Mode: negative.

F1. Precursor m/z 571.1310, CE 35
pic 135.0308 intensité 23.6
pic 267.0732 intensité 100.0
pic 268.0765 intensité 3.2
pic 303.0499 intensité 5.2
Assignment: Composition C20H24ClN8O10-; not identified further. This ion alone may not settle the call. Retention 197 s.

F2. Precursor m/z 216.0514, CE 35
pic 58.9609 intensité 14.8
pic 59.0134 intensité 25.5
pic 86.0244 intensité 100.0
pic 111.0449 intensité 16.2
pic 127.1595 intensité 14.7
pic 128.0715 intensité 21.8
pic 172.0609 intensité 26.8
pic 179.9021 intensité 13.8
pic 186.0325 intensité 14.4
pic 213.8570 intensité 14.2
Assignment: Composition C8H10NO6-; not identified further. Retention 198 s.

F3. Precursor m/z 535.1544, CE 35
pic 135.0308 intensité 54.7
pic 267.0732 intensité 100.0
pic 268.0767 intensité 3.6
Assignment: Composition C20H23N8O10-; not identified further. Retention 199 s.

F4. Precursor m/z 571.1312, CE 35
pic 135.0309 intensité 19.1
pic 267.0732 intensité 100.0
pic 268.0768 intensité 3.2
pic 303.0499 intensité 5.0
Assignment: Composition C20H24ClN8O10-; not identified further. This ion alone may not settle the call. Retention 203 s.

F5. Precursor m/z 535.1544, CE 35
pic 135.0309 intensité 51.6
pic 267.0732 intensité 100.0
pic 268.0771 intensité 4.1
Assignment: Composition C20H23N8O10-; not identified further. Retention 203 s.

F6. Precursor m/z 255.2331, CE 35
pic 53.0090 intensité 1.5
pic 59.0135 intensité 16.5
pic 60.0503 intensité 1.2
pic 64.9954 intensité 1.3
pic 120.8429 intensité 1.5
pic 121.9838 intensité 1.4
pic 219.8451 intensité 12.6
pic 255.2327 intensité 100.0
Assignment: Composition C16H31O2-; not identified further. Retention 206 s.
Chance of each structure for C16H32O2 [M-H]-: 13% Tetradecyl acetate, CCCCCCCCCCCCCCOC(C)=O; 5% tetradecan-2-yl acetate, CCCCCCCCCCCCC(C)OC(C)=O; 4% tetradecan-6-yl acetate, CCCCCCCCC(CCCCC)OC(C)=O; 3% tetradecan-7-yl acetate, CCCCCCCC(CCCCCC)OC(C)=O; 75% none of these

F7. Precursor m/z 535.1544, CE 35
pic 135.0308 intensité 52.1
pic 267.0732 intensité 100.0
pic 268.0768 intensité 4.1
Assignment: Composition C20H23N8O10-; not identified further. Likely class: Purine nucleosides. Retention 209 s.

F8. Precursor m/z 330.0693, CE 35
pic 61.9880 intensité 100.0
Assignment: Formula only (level 4): ion C10H12N5O8-; adduct uncertain. Retention 211 s.

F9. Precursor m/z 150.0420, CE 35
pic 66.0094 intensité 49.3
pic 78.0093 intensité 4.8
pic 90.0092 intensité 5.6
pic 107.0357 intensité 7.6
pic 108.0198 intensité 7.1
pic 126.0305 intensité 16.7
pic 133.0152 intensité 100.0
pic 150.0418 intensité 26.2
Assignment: Level 2: guanine | C5H5N5O | [M-H]- | Nc1nc2nc[nH]c2c(=O)[nH]1 No standard was run, so an isomer is possible. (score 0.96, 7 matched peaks). Retention 212 s.

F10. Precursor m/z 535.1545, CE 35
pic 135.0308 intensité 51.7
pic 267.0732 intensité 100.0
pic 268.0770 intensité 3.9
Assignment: Composition C20H23N8O10-; not identified further. Retention 214 s.

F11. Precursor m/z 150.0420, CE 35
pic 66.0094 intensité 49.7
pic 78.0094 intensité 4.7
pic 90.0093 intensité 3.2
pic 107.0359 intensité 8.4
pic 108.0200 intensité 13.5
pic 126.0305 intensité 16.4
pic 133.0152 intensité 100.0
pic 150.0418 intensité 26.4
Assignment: [M-H]-, C5H5N5O, Nc1nc2nc[nH]c2c(=O)[nH]1, guanine [level 2]. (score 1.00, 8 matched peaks). Retention 216 s.

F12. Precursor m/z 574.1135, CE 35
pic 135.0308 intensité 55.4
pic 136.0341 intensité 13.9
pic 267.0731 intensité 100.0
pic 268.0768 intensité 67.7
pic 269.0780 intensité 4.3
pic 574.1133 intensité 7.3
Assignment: No confident match or formula. Retention 219 s.

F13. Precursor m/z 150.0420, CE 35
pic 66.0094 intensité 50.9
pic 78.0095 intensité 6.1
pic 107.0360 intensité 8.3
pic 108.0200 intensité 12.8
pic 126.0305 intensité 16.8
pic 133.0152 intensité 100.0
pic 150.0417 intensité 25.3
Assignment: guanine, C5H5N5O, [M-H]-, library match (level 2). SMILES Nc1nc2nc[nH]c2c(=O)[nH]1. Retention 223 s.

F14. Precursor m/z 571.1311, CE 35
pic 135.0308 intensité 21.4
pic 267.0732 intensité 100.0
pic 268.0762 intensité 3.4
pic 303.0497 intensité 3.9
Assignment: Composition C20H24ClN8O10-; not identified further. This ion alone may not settle the call. Retention 224 s.

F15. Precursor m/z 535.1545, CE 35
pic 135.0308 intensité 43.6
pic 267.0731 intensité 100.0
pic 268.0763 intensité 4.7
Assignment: Composition C20H23N8O10-; not identified further. Retention 225 s.

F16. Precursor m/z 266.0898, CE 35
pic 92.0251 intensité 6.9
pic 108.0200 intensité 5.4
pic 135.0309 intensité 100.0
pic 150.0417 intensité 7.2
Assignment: Likely formula C10H13N5O4 ([M-H]-, ion C10H12N5O4-). Likely class: Purine nucleosides. Retention 225 s.
Chance of each structure for C10H13N5O4 [M-H]-: 8% 2'-Deoxyguanosine, N=c1nc(O)c2ncn(C3CC(O)C(CO)O3)c2[nH]1; 5% NC1C(O)C(CO)OC1n1cnc2c(=O)[nH]cnc21; 4% Nc1nc2c(ncn2CC2(CO)OC2CO)c(=O)[nH]1; 83% none of these

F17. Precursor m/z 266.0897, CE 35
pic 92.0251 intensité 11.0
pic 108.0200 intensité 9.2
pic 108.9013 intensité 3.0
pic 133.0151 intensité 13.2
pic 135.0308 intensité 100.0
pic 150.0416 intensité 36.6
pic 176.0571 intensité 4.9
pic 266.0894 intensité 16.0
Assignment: Likely formula C10H13N5O4 ([M-H]-, ion C10H12N5O4-). Retention 231 s.
Chance of each structure for C10H13N5O4 [M-H]-: 8% 2'-Deoxyguanosine, N=c1nc(O)c2ncn(C3CC(O)C(CO)O3)c2[nH]1; 5% NC1C(O)C(CO)OC1n1cnc2c(=O)[nH]cnc21; 4% Nc1nc2c(ncn2CC2(CO)OC2CO)c(=O)[nH]1; 83% none of these

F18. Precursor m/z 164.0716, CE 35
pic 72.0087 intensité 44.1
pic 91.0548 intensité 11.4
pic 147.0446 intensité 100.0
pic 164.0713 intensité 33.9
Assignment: C9H11NO2, seen as [M-H]-; assigned to Phenylalanine, NC(Cc1ccccc1)C(=O)O. Likely class: Carboxylic acids and derivatives. Retention 231 s.
Chance of each structure for C9H11NO2 [M-H]-: 97% Phenylalanine, NC(Cc1ccccc1)C(=O)O; 3% none of these

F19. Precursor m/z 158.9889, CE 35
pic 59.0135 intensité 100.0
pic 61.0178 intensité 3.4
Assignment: Unknown. Retention 232 s.

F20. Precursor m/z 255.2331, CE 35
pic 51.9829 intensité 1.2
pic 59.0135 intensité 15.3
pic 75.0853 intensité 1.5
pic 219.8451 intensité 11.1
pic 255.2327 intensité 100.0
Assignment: Composition C16H31O2-; not identified further. Retention 232 s.
Chance of each structure for C16H32O2 [M-H]-: 9% Tetradecyl acetate, CCCCCCCCCCCCCCOC(C)=O; 4% tetradecan-2-yl acetate, CCCCCCCCCCCCC(C)OC(C)=O; 3% tetradecan-6-yl acetate, CCCCCCCCC(CCCCC)OC(C)=O; 84% none of these

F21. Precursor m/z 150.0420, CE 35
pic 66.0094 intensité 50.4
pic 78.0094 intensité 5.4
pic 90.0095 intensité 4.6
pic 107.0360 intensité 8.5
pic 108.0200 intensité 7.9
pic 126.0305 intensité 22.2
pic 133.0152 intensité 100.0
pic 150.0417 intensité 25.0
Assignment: [M-H]-, C5H5N5O, Nc1nc2nc[nH]c2c(=O)[nH]1, guanine [level 2]. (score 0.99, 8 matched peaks). Retention 235 s.

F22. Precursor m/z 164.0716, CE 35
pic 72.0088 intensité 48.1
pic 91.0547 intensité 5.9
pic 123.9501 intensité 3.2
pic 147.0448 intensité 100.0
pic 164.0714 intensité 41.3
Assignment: C9H11NO2, seen as [M-H]-; assigned to Phenylalanine, NC(Cc1ccccc1)C(=O)O. Retention 236 s.
Chance of each structure for C9H11NO2 [M-H]-: 97% Phenylalanine, NC(Cc1ccccc1)C(=O)O; 3% none of these

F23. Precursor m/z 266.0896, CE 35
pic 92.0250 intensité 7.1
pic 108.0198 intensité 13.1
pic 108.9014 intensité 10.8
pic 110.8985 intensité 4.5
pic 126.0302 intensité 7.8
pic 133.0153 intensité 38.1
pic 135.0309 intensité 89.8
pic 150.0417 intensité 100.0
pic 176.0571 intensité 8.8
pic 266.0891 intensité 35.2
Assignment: Likely formula C10H13N5O4 ([M-H]-, ion C10H12N5O4-). Likely class: Purine nucleosides. Retention 236 s.
Chance of each structure for C10H13N5O4 [M-H]-: 8% 2'-Deoxyguanosine, N=c1nc(O)c2ncn(C3CC(O)C(CO)O3)c2[nH]1; 5% NC1C(O)C(CO)OC1n1cnc2c(=O)[nH]cnc21; 4% Nc1nc2c(ncn2CC2(CO)OC2CO)c(=O)[nH]1; 83% none of these

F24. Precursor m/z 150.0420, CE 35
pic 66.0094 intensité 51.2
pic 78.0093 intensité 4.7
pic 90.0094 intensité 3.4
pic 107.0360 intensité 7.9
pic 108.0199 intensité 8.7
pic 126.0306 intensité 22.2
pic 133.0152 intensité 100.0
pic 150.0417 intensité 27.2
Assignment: guanine, C5H5N5O, [M-H]-, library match (level 2). SMILES Nc1nc2nc[nH]c2c(=O)[nH]1. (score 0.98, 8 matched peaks). Retention 241 s.

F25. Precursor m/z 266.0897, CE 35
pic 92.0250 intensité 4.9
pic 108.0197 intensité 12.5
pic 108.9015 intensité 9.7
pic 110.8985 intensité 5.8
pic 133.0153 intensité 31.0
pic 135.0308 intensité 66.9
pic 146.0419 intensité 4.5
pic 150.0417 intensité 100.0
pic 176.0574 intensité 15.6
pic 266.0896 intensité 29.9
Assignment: Likely formula C10H13N5O4 ([M-H]-, ion C10H12N5O4-). Retention 242 s.
Chance of each structure for C10H13N5O4 [M-H]-: 8% 2'-Deoxyguanosine, N=c1nc(O)c2ncn(C3CC(O)C(CO)O3)c2[nH]1; 5% NC1C(O)C(CO)OC1n1cnc2c(=O)[nH]cnc21; 4% Nc1nc2c(ncn2CC2(CO)OC2CO)c(=O)[nH]1; 83% none of these

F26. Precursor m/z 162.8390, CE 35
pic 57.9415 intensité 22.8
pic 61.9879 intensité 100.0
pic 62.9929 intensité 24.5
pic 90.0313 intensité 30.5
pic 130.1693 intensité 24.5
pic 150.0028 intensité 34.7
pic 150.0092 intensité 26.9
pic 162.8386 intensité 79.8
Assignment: Unassigned. Retention 242 s.

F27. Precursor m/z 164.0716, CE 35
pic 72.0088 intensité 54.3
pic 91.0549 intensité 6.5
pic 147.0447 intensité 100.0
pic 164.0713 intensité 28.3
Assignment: C9H11NO2, seen as [M-H]-; assigned to Phenylalanine, NC(Cc1ccccc1)C(=O)O. Retention 243 s.
Chance of each structure for C9H11NO2 [M-H]-: 97% Phenylalanine, NC(Cc1ccccc1)C(=O)O; 3% none of these

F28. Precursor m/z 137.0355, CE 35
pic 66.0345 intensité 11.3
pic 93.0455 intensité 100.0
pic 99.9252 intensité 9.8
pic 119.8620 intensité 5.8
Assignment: Composition C6H5N2O2-; not identified further. Retention 244 s.

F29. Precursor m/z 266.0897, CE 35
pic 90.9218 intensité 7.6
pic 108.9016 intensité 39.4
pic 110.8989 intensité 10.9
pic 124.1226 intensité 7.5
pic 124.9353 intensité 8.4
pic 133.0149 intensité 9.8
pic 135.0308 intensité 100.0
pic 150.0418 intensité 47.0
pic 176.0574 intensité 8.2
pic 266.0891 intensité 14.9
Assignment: Likely formula C10H13N5O4 ([M-H]-, ion C10H12N5O4-). Retention 247 s.
Chance of each structure for C10H13N5O4 [M-H]-: 21% Nc1nc(=O)c2ncn(C3OC(CO)CC3O)c2[nH]1; 14% 2'-Deoxyguanosine, N=c1nc(O)c2ncn(C3CC(O)C(CO)O3)c2[nH]1; 65% none of these

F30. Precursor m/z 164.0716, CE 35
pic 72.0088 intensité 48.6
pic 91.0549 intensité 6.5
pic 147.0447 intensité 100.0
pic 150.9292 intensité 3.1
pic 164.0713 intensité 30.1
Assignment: C9H11NO2, seen as [M-H]-; assigned to Phenylalanine, NC(Cc1ccccc1)C(=O)O. Retention 248 s.
Chance of each structure for C9H11NO2 [M-H]-: 97% Phenylalanine, NC(Cc1ccccc1)C(=O)O; 3% none of these

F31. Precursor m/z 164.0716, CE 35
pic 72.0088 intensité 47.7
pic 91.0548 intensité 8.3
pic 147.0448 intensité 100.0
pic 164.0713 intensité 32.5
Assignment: C9H11NO2, seen as [M-H]-; assigned to Phenylalanine, NC(Cc1ccccc1)C(=O)O. Retention 253 s.
Chance of each structure for C9H11NO2 [M-H]-: 97% Phenylalanine, NC(Cc1ccccc1)C(=O)O; 3% none of these

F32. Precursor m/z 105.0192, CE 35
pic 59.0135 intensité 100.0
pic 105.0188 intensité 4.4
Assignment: Composition C3H5O4-; not identified further. Retention 256 s.

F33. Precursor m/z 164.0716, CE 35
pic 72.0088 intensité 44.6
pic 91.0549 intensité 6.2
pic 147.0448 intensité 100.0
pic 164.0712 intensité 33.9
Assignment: C9H11NO2, seen as [M-H]-; assigned to Phenylalanine, NC(Cc1ccccc1)C(=O)O. Likely class: Carboxylic acids and derivatives. Retention 259 s.
Chance of each structure for C9H11NO2 [M-H]-: 97% Phenylalanine, NC(Cc1ccccc1)C(=O)O; 3% none of these

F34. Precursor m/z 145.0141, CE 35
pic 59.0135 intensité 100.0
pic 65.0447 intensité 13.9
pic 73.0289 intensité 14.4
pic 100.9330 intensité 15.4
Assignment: Composition C5H5O5-; not identified further. Retention 260 s.

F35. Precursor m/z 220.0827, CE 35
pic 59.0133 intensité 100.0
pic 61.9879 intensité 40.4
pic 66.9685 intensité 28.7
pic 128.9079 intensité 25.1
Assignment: Composition C8H14NO6-; not identified further. Retention 260 s.

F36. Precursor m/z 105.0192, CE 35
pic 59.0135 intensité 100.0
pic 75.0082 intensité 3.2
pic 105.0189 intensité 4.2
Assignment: Composition C3H5O4-; not identified further. Retention 261 s.

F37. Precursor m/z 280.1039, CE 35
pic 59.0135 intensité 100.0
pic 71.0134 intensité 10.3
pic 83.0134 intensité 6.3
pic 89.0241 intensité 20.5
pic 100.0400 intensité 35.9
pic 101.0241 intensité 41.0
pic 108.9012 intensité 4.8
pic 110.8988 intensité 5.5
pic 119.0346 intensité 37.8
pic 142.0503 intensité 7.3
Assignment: Composition C10H18NO8-; not identified further. Retention 263 s.

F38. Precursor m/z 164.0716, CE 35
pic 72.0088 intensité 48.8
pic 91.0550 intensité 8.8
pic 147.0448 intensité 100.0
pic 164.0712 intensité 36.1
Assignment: C9H11NO2, seen as [M-H]-; assigned to Phenylalanine, NC(Cc1ccccc1)C(=O)O. Retention 264 s.
Chance of each structure for C9H11NO2 [M-H]-: 97% Phenylalanine, NC(Cc1ccccc1)C(=O)O; 3% none of these

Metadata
Organism or sample type: Vibrio cholerae
Mass spectrometer: Thermo Fusion Orbitrap
Sample: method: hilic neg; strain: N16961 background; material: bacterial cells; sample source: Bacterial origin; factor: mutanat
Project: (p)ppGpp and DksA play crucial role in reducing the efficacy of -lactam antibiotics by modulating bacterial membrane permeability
